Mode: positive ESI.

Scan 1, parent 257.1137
56.0492   8.2% = C3H6N+
69.0332   9.4% = C4H5O+
70.0648   10.2% = C4H8N+
72.0804   33.9% = C4H10N+
82.0648   25.0% = C5H8N+
84.0441   27.7% = C4H6NO+
87.0438   10.7% = C4H7O2+
98.0961   25.9% = C6H12N+
108.0441   100.0% = C6H6NO+
125.0706   73.1% = C6H9N2O+
128.9864   8.3%
142.0857   12.9% = C7H12NO2+
144.1016   13.0% = C7H14NO2+
149.0229   12.4% = C8H5O3+
199.1077   21.1% = C9H15N2O3+ (loss of C2H2O2)
210.9922   12.4%
240.0871   18.3% = C11H14NO5+ (loss of NH3)
257.1140   26.6% = C11H17N2O5+ (precursor)
-> The ion is C11H17N2O5+. Confidence 1.00. RT = 56 s.
Ranked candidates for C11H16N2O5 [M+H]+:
  1-(beta-Ribofuranosyl)-1,4-dihydronicotinamide, NC(=O)C1=CN(C2OC(CO)C(O)C2O)C=CC1, p=0.52
  none of these, p=0.48

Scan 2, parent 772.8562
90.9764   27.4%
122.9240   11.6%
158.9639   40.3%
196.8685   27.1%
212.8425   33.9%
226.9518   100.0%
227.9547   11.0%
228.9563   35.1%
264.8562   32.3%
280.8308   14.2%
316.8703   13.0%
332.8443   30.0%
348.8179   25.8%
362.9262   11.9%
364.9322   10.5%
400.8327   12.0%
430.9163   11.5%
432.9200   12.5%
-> Not annotated. RT = 45 s

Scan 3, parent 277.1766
60.0442   10.2% = C2H6NO+
69.0696   9.9% = C5H9+
72.0441   7.3% = C3H6NO+
81.0333   15.9% = C5H5O+
84.0442   8.3% = C4H6NO+
84.0806   60.4% = C5H10N+
86.0962   85.4% = C5H12N+
96.0444   12.0% = C5H6NO+
97.0281   8.0% = C5H5O2+
98.0963   7.3% = C6H12N+
114.0914   5.3% = C6H12NO+
126.0913   12.4% = C7H12NO+
128.1069   73.8% = C7H14NO+
145.1335   53.5% = C7H17N2O+
164.1071   100.0% = C10H14NO+
187.1444   16.1% = C9H19N2O2+ (loss of C3H6O3)
211.1447   10.3% = C11H19N2O2+ (loss of CH6O3)
223.1447   52.5% = C12H19N2O2+ (loss of 3 H2O)
-> C12H25N2O5+; most likely C12H24N2O5 as [M+H]+. No structure assigned. Confidence 0.99. RT = 67 s

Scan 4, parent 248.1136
55.9344   2.3%
56.0495   2.5%
59.0491   20.6% = C3H7O+
69.0334   7.1% = C4H5O+
82.0651   30.3% = C5H8N+
84.0443   100.0% = C4H6NO+
85.0284   5.5% = C4H5O2+
102.0549   7.7% = C4H8NO2+
110.0600   30.1% = C6H8NO+
128.0706   29.9% = C6H10NO2+
130.0497   4.7% = C5H8NO3+
131.9504   3.8%
152.0706   6.0% = C8H10NO2+ (loss of C2H8O4)
156.0655   31.6% = C7H10NO3+ (loss of C3H8O3)
174.0762   50.1% = C7H12NO4+ (loss of C3H6O2)
202.1075   11.6% = C9H16NO4+ (loss of CH2O2)
248.1133   2.9% = C10H18NO6+ (precursor)
-> C10H18NO6+; most likely C10H17NO6 as [M+H]+. No structure assigned. Confidence 1.00. RT = 68 s.
Ranked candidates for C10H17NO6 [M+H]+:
  COC(=O)CC(C)NC(CCC(=O)O)C(=O)O (in silico), p=0.11
  none of these, p=0.89

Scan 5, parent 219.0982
56.0494   6.8% = C3H6N+
58.0651   35.3% = C3H8N+
69.0698   4.3% = C5H9+
70.0650   10.6% = C4H8N+
72.0806   14.9% = C4H10N+
84.0443   89.8% = C4H6NO+
84.0807   5.3% = C5H10N+
86.0963   29.3% = C5H12N+
90.0548   24.0% = C3H8NO2+
99.0552   18.5% = C4H7N2O+
100.0756   58.7% = C5H10NO+
102.0550   4.3% = C4H8NO2+
102.0913   100.0% = C5H12NO+
110.0601   5.5% = C6H8NO+
127.0865   10.7% = C6H11N2O+ (loss of C2H4O4)
130.0500   11.2% = C5H8NO3+ (loss of C3H7NO2)
155.0817   32.7% = C7H11N2O2+ (loss of CH2O2 + H2O)
156.0658   11.0% = C7H10NO3+ (loss of CH5NO2)
-> C8H15N2O5+; most likely C8H14N2O5 as [M+H]+. No structure assigned. Confidence 0.98. RT = 65 s

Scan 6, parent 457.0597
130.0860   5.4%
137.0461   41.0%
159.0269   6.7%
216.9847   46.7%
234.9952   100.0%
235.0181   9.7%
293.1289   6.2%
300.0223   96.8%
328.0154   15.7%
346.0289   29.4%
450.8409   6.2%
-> Not annotated. RT = 57 s

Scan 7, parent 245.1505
70.0651   100.0% = C4H8N+
72.0808   20.1% = C4H10N+
84.0808   12.1% = C5H10N+
96.0444   4.3% = C5H6NO+
97.0284   4.3% = C5H5O2+
112.0759   9.2% = C6H10NO+
113.1074   5.9% = C6H13N2+
114.0915   35.5% = C6H12NO+
120.0809   8.1% = C8H10N+
133.0763   7.4% = C8H9N2+
142.0614   4.0%
149.0713   7.1% = C8H9N2O+ (loss of C3H12O3)
150.0918   30.0% = C9H12NO+ (loss of C2H9NO3)
161.0714   17.0% = C9H9N2O+ (loss of C2H12O3)
163.0871   9.1% = C9H11N2O+ (loss of C2H10O3)
179.0822   14.1% = C9H11N2O2+ (loss of C2H10O2)
191.0821   4.8%
197.0928   6.8% = C9H13N2O3+ (loss of C2H8O)
-> The ion is C11H21N2O4+. Confidence 0.98. RT = 53 s

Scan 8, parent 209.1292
55.0541   7.5% = C4H7+
60.0442   8.5% = C2H6NO+
70.0650   19.1% = C4H8N+
72.0806   64.6% = C4H10N+
81.0334   11.8% = C5H5O+
84.0443   6.5% = C4H6NO+
96.0443   25.0% = C5H6NO+
100.0393   13.7% = C4H6NO2+
110.0711   8.5%
114.0913   72.8% = C6H12NO+ (loss of C5H5NO)
119.0604   11.8% = C7H7N2+ (loss of C4H10O2)
125.0345   11.3% = C5H5N2O2+ (loss of C6H12)
137.0459   62.1%
147.0554   26.6% = C8H7N2O+ (loss of C3H10O)
147.1207   7.5%
148.0633   100.0% = C8H8N2O+•
150.0915   69.3% = C9H12NO+ (loss of C2H5NO)
209.1292   11.1% = C11H17N2O2+ (precursor)
-> The ion is C11H17N2O2+. Confidence 0.99. RT = 53 s

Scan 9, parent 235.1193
70.0652   40.1% = C4H8N+
82.0526   13.1%
83.0604   4.0% = C4H7N2+
93.0448   2.2% = C5H5N2+
110.0714   100.0% = C5H8N3+
121.0398   2.3% = C6H5N2O+
162.1029   11.7% = C9H12N3+ (loss of C2H3NO2)
166.0616   3.9% = C7H8N3O2+ (loss of C4H7N)
207.1245   3.8% = C10H15N4O+ (loss of CO)
235.1196   28.7% = C11H15N4O2+ (precursor)
-> Cyclo(his-pro), C11H14N4O2, [M+H]+, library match (level 2). SMILES O=C1NC(Cc2cnc[nH]2)C(=O)N2CCCC12. RT = 66 s

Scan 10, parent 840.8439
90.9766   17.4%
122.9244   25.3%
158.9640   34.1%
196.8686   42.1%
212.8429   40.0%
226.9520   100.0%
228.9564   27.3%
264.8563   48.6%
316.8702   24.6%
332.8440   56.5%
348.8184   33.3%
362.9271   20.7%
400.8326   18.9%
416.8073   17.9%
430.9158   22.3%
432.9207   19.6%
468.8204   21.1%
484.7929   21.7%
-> No annotation. RT = 45 s

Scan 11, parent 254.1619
55.9343   2.6%
56.0495   2.5%
70.0649   43.1% = C4H8N+
71.0489   2.2%
97.0759   11.4% = C5H9N2+
98.0599   31.1% = C5H8NO+
110.0710   3.7%
112.0868   4.2% = C5H10N3+
122.0965   4.1% = C8H12N+
125.0708   27.1% = C6H9N2O+
151.0614   9.0% = C6H7N4O+
166.1340   17.0% = C9H16N3+ (loss of C2H4N2O2)
167.1181   56.2% = C9H15N2O+ (loss of C2H5N3O)
194.1291   65.4% = C10H16N3O+ (loss of CH4N2O)
195.1131   100.0% = C10H15N2O2+ (loss of CH5N3)
220.1080   3.8%
237.1351   2.9%
254.1619   29.3% = C11H20N5O2+ (precursor)
-> The ion is C11H20N5O2+. Confidence 1.00. RT = 54 s

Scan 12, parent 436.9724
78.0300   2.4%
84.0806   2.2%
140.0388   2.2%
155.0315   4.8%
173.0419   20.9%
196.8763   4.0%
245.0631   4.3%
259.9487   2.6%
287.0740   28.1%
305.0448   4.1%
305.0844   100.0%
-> No confident match or formula. RT = 49 s

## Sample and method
Sample origin: Burkholderia
MS platform: Orbitrap ID-X
Method: Orbitrap ID-X LC-MS/MS
Medium: M20
Extract: butanol
Title: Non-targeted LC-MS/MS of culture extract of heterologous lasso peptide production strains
